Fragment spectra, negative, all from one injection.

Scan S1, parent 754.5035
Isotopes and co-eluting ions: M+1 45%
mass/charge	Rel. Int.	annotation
57.035	3
59.014	7	C2H3O2-
61.988	16
78.958	8	O3P-
113.097	9	C7H13O-
121.102	4	C9H13-
140.012	10	C2H7NO4P-
175.149	10	C13H19-
196.038	8	C5H11NO5P-
203.180	3
207.138	3
219.140	15	C14H19O2-
255.233	83	C16H31O2-
256.237	7
257.228	11	C19H29-
279.233	8	C18H31O2-
281.249	20	C18H33O2-
293.213	37	C18H29O3-
295.228	4	C18H31O3-
300.949	8
300.991	4
301.218	21	C20H29O2-
303.234	5	C20H31O2-
319.228	33	C20H31O3-
452.280	4	C21H43NO7P-
754.504	100	C41H73NO9P- (precursor)
Call: The ion is C41H73NO9P-. Elutes at 7.5 min. Collision energy 28.

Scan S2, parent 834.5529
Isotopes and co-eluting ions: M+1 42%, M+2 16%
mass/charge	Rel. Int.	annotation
61.988	8
78.959	17
113.097	8
152.996	9
168.044	7	C4H11NO4P-
195.139	7	C12H19O2-
223.134	19	C13H19O3-
224.069	6
255.233	100	C16H31O2-
256.236	5
279.233	4
281.249	9	C18H33O2-
283.264	5
293.213	79	C18H29O3-
294.215	7
300.952	4
307.228	6	C19H31O3-
311.225	4
347.261	10
480.309	5	C23H47NO7P-
712.468	3
756.518	19
757.522	5
770.532	5
774.530	43
775.532	8
800.545	7
834.541	20
Call: Level 3: C42H80NO10P | [M+HCOO]- | PC 34:2;O2 or isomer. Sum composition; the individual chains are not resolved. Elutes at 7.3 min. Collision energy 28.

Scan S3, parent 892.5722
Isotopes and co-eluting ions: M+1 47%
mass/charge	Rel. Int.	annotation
69.034	6	C4H5O-
78.959	7	O3P-
123.082	4	C8H11O-
153.092	4
167.071	4
168.043	6	C4H11NO4P-
175.149	3
224.070	5	C7H15NO5P-
281.251	56
282.253	3
297.244	6	C18H33O3-
300.978	4
327.233	4
343.228	9	C22H31O3-
506.326	5	C25H49NO7P-
832.551	100	C47H79NO9P- (C2H4O2 lost)
833.554	18
892.567	13	C49H83NO11P- (precursor)
Call: The ion is C49H83NO11P-. Elutes at 7.5 min. Collision energy 28.

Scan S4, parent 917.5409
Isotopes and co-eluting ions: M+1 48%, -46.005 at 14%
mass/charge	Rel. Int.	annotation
69.034	2	C4H5O-
78.959	20	O3P-
83.050	2	C5H7O-
96.970	6	H2O4P-
101.949	3
129.056	3	C6H9O3-
152.996	16	C3H6O5P-
153.128	3	C10H17O-
163.114	5	C11H15O-
207.103	3	C12H15O3-
213.076	3
213.102	2
223.002	7	C6H8O7P-
241.012	42	C6H10O8P-
259.023	4	C6H12O9P-
273.222	3	C19H29O-
283.265	46	C18H35O2-
284.269	3
297.039	7	C9H14O9P-
300.966	3
317.213	8	C20H29O3-
419.258	8
581.313	6
599.321	5	C27H52O12P-
789.426	8
857.605	3
899.537	15
917.544	100	C47H82O15P- (precursor)
Call: The ion is C47H82O15P-. Likely class: Glycerophospholipids. Elutes at 7.6 min. Collision energy 28.

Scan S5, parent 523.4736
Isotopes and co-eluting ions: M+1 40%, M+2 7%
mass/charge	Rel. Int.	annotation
57.035	6	C3H5O-
59.014	11	C2H3O2-
73.029	23	C3H5O2-
78.959	3
300.942	2
300.981	2
326.316	2
437.402	3	C28H53O3- (C5H10O lost)
463.418	2
465.432	56	C30H57O3- (C3H6O lost)
466.431	5
493.462	2	C32H61O3- (CH2O lost)
505.464	28	C33H61O3- (H2O lost)
506.469	3
523.474	100	C33H63O4- (precursor)
Call: The ion is C33H63O4-. Elutes at 7.4 min. Collision energy 28.

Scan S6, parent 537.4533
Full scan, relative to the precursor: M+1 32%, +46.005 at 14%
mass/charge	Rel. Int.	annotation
50.055	1
57.035	5	C3H5O-
58.034	1
59.014	15	C2H3O2-
61.988	2
73.029	5
87.008	5	C3H3O3-
97.065	2	C6H9O-
99.045	2	C5H7O2-
113.061	1	C6H9O2-
156.058	1
179.873	1
182.136	1
249.224	1
300.971	3
334.926	1
423.385	6	C27H51O3-
437.400	1	C28H53O3-
451.414	4
463.413	2
475.453	5	C32H59O2- (CH2O3 lost)
477.430	4
479.412	5	C30H55O4- (C3H6O lost)
491.445	4
493.465	6	C32H61O3- (CO2 lost)
501.432	3	C33H57O3- (2 H2O lost)
519.444	8	C33H59O4- (H2O lost)
537.452	100	C33H61O5- (precursor)
Call: The ion is C33H61O5-. Elutes at 7.2 min. Collision energy 28.

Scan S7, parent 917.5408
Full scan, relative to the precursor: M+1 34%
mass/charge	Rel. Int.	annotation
69.034	3
78.959	16	O3P-
84.022	2
96.970	4	H2O4P-
101.949	3
109.066	2
152.996	12	C3H6O5P-
183.102	3	C10H15O3-
219.175	2	C15H23O-
223.001	7	C6H8O7P-
241.012	39	C6H10O8P-
241.040	2
259.022	3
273.222	3	C19H29O-
283.265	45	C18H35O2-
284.267	3
297.037	3
300.962	5	C6H6O12P-
315.050	3	C9H16O10P-
317.213	2	C20H29O3-
335.224	3	C20H31O4-
419.258	4
581.312	4	C27H50O11P-
599.317	2
633.274	2
829.448	5
899.527	3	C47H80O14P- (H2O lost)
917.540	100	C47H82O15P- (precursor)
Call: Likely formula C47H83O15P ([M-H]-, ion C47H82O15P-). Elutes at 7.5 min. Collision energy 28.

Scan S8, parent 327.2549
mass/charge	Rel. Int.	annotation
57.035	5	C3H5O-
59.014	23	C2H3O2-
87.009	6	C3H3O3-
97.066	4
177.165	3
213.046	8
229.196	7	C17H25- (C2H10O4 lost)
281.249	100	C18H33O2- (CH2O2 lost)
282.251	4
283.157	4
283.244	44
309.208	3
309.244	4	C19H33O3- (H2O lost)
Call: The ion is C19H35O4-. Elutes at 7.2 min. Collision energy 28.

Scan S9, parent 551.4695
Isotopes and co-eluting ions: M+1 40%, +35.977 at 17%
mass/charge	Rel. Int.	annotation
57.035	3	C3H5O-
59.014	2	C2H3O2-
61.988	1
87.009	9	C3H3O3-
137.864	1
137.876	1
300.978	1
463.451	1
465.432	7	C30H57O3- (C4H6O2 lost)
489.468	6	C33H61O2- (CH2O3 lost)
490.471	1
492.382	2
493.428	1	C31H57O4- (C3H6O lost)
505.464	7	C33H61O3- (CH2O2 lost)
506.466	1
507.479	2	C33H63O3- (CO2 lost)
515.446	4	C34H59O3- (2 H2O lost)
533.458	7	C34H61O4- (H2O lost)
534.462	1
551.469	100	C34H63O5- (precursor)
Call: The ion is C34H63O5-. Elutes at 7.3 min. Collision energy 28.

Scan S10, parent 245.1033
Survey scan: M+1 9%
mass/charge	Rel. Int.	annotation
57.035	6	C3H5O-
59.014	34	C2H3O2-
73.029	5	C3H5O2-
87.009	100	C3H3O3-
97.066	9	C6H9O-
99.045	6	C5H7O2-
125.061	3
139.076	3
143.071	14	C7H11O3-
183.103	20	C10H15O3- (CH2O3 lost)
185.082	38	C9H13O4- (C2H4O2 lost)
201.077	5	C9H13O5- (C2H4O lost)
201.113	10	C10H17O4- (CO2 lost)
227.092	4
245.103	95	C11H17O6- (precursor)
Call: The ion is C11H17O6-. Elutes at 7.2 min. Collision energy 28.

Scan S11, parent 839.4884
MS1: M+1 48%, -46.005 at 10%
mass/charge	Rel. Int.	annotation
59.014	9	C2H3O2-
61.988	18
78.958	9	O3P-
95.051	4	C6H7O-
97.066	3	C6H9O-
106.898	3
112.986	4
135.119	3	C10H15-
152.996	14	C3H6O5P-
158.975	4
196.037	4
196.057	3
203.180	4	C15H23-
214.891	7
214.912	3
255.233	14	C16H31O2-
256.235	5
257.227	8	C19H29-
269.248	3
281.249	5	C18H33O2-
283.237	5
283.264	12	C18H35O2-
300.952	5
301.218	35	C20H29O2-
327.235	23	C22H31O2-
345.769	4
780.521	15
839.489	100	C48H72O10P- (precursor)
Call: Lipid: PG 20:5_22:6 (C48H73O10P, [M-H]-). Chain lengths come from the fragments; sn-positions and double-bond positions are open. Elutes at 7.4 min. Collision energy 28.

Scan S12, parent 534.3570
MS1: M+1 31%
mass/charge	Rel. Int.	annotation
78.959	4
87.009	5	C3H3O3-
96.961	3
140.013	4
196.038	9	C5H11NO5P-
337.312	100	C22H41O2-
338.316	8
466.308	10	C26H45NO4P- (CH8O3 lost)
491.449	3
534.359	51	C27H53NO7P- (precursor)
Call: LPE 22:1, C27H54NO7P, [M-H]-; lysophosphatidylethanolamine by its class-specific fragments. The chain is known only by its carbons and double bonds. Elutes at 7.2 min. Collision energy 28.

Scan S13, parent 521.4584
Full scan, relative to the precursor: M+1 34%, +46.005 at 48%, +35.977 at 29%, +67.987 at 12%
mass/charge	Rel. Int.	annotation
57.035	2	C3H5O-
57.940	2
57.944	2
61.988	4
73.029	3	C3H5O2-
99.046	2
216.976	1
325.312	3	C21H41O2-
463.417	6	C30H55O3- (C3H6O lost)
477.464	1
479.448	45	C31H59O3- (C2H2O lost)
480.452	5
503.449	10	C33H59O3- (H2O lost)
521.459	100	C33H61O4- (precursor)
Call: Likely formula C33H62O4 ([M-H]-, ion C33H61O4-). Elutes at 7.3 min. Collision energy 28.
Ranked candidates for C33H62O4 [M-H]-: 15% CC(=O)CC(=O)CCCCCCCCCCCCCCCCCCCCCCCCCCCCC(=O)O (in silico); 85% something else

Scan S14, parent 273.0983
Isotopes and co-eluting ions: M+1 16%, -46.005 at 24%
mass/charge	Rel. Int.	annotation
57.035	10	C3H5O-
59.014	40	C2H3O2-
73.029	4
87.009	100	C3H3O3-
97.066	12	C6H9O-
99.045	7	C5H7O2-
109.066	5	C7H9O-
113.061	4
125.061	7	C7H9O2-
125.097	6	C8H13O-
127.040	7	C6H7O3-
143.072	4
167.071	3
169.087	15	C9H13O3-
185.082	20	C9H13O4- (C3H4O3 lost)
213.077	74	C10H13O5- (C2H4O2 lost)
213.150	4
229.108	4	C11H17O5- (CO2 lost)
231.086	5
255.123	4
273.098	66	C12H17O7- (precursor)
Call: The ion is C12H17O7-. Elutes at 7.2 min. Collision energy 28.

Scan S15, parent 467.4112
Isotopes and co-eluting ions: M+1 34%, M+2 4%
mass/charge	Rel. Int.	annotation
51.936	4
51.938	3
83.924	2
87.009	3	C3H3O3-
96.960	3
103.937	2
217.768	2
283.269	3
300.964	7
353.073	2
405.412	20	C28H53O- (CH2O3 lost)
423.384	4	C27H51O3- (C2H4O lost)
449.402	22	C29H53O3- (H2O lost)
467.411	100	C29H55O4- (precursor)
Call: Likely formula C29H56O4 ([M-H]-, ion C29H55O4-). Elutes at 7.4 min. Collision energy 28.

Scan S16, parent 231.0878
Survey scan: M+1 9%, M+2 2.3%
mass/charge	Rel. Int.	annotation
57.035	7	C3H5O-
59.014	11	C2H3O2-
71.013	3
73.029	3	C3H5O2-
87.009	21	C3H3O3-
97.066	4	C6H9O-
99.045	3	C5H7O2-
99.926	8
100.934	5
115.921	5
116.929	4
125.061	5	C7H9O2-
125.097	4	C8H13O-
127.077	5	C7H11O2-
129.937	8
141.936	3
142.945	3
143.072	24	C7H11O3- (C3H4O3 lost)
143.952	3
157.931	10
169.087	10	C9H13O3- (CH2O3 lost)
171.103	5
175.942	13
186.935	8
187.098	7	C9H15O4- (CO2 lost)
187.942	17
213.077	18	C10H13O5- (H2O lost)
231.088	100	C10H15O6- (precursor)
Call: The ion is C10H15O6-. Elutes at 7.3 min. Collision energy 28.

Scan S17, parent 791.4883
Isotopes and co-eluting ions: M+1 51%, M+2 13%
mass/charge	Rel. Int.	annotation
59.014	3
152.996	7	C3H6O5P-
253.218	100	C16H29O2-
254.221	6
283.243	11	C21H31-
327.234	23	C22H31O2-
791.488	57	C44H72O10P- (precursor)
Call: Fragments are those of a phosphatidylglycerol (or its isomer BMP). Mass fits PG 16:1_22:6, C44H73O10P, as [M-H]-. Elutes at 7.6 min. Collision energy 28.

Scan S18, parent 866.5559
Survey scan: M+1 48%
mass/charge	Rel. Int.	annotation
71.049	5	C4H7O-
78.959	11	O3P-
152.996	11	C3H6O5P-
168.044	7	C4H11NO4P-
224.069	6	C7H15NO5P-
241.196	3
255.233	58	C16H31O2-
256.236	3
279.233	7	C18H31O2-
281.226	4
283.264	7	C18H35O2-
299.238	5	C21H31O-
300.969	5
327.233	11	C22H31O2-
328.236	3
329.250	13	C22H33O2-
343.228	10	C22H31O3-
480.310	6	C23H47NO7P-
806.536	100	C45H77NO9P- (C2H4O2 lost)
807.539	17
Call: [M+HCOO]- of PC 38:6;O, C46H80NO9P. Elutes at 7.6 min. Collision energy 28.

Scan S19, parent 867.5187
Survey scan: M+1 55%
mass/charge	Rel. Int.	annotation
152.996	8	C3H6O5P-
229.197	3	C17H25-
283.244	14	C21H31-
285.259	6	C21H33-
300.956	2
327.234	32	C22H31O2-
328.237	2
329.249	60	C22H33O2-
330.252	3
807.539	4
867.520	100	C50H76O10P- (precursor)
Call: Fragments are those of a phosphatidylglycerol (or its isomer BMP). Mass fits PG 22:5_22:6, C50H77O10P, as [M-H]-. Chain lengths come from the fragments; sn-positions and double-bond positions are open. Elutes at 7.5 min. Collision energy 28.

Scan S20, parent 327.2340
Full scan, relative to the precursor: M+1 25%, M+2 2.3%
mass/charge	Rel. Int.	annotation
57.035	6	C3H5O-
59.014	97	C2H3O2-
83.050	3
87.009	5
212.829	9
212.855	8
229.196	8	C17H25- (C5H6O2 lost)
281.249	69
281.284	6
283.244	58	C21H31- (CO2 lost)
284.248	4
300.949	6
300.982	5
309.210	4
309.245	11
327.233	100	C22H31O2- (precursor)
Call: The ion is C22H31O2-. Likely class: Fatty Acyls. May be an in-source fragment. Elutes at 7.4 min. Collision energy 28.

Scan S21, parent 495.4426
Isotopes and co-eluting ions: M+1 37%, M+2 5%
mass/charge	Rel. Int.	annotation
55.050	2
55.053	1
78.959	1
433.442	12	C30H57O- (CH2O3 lost)
434.313	1
434.444	1
477.432	22	C31H57O3- (H2O lost)
478.436	2
495.443	100	C31H59O4- (precursor)
Call: Likely formula C31H60O4 ([M-H]-, ion C31H59O4-). Elutes at 7.5 min. Collision energy 28.

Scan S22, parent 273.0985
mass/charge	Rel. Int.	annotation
57.035	26	C3H5O-
59.014	71	C2H3O2-
73.029	14	C3H5O2-
87.009	99	C3H3O3-
97.066	24	C6H9O-
99.045	15	C5H7O2-
103.972	8
113.061	13	C6H9O2-
127.041	10	C6H7O3-
143.071	12	C7H11O3-
167.071	9	C9H11O3-
169.086	13	C9H13O3-
185.082	11	C9H13O4- (C3H4O3 lost)
213.077	72	C10H13O5- (C2H4O2 lost)
255.126	11
273.098	100	C12H17O7- (precursor)
Call: The ion is C12H17O7-. Elutes at 7.4 min. Collision energy 28.

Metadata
Species: Mus musculus
MS platform: Thermo Q Exactive HF hybrid Orbitrap
Study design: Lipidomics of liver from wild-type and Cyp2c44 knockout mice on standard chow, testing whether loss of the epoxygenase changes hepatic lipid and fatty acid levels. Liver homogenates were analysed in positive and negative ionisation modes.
Material: liver
Medium: standard chow diet
Data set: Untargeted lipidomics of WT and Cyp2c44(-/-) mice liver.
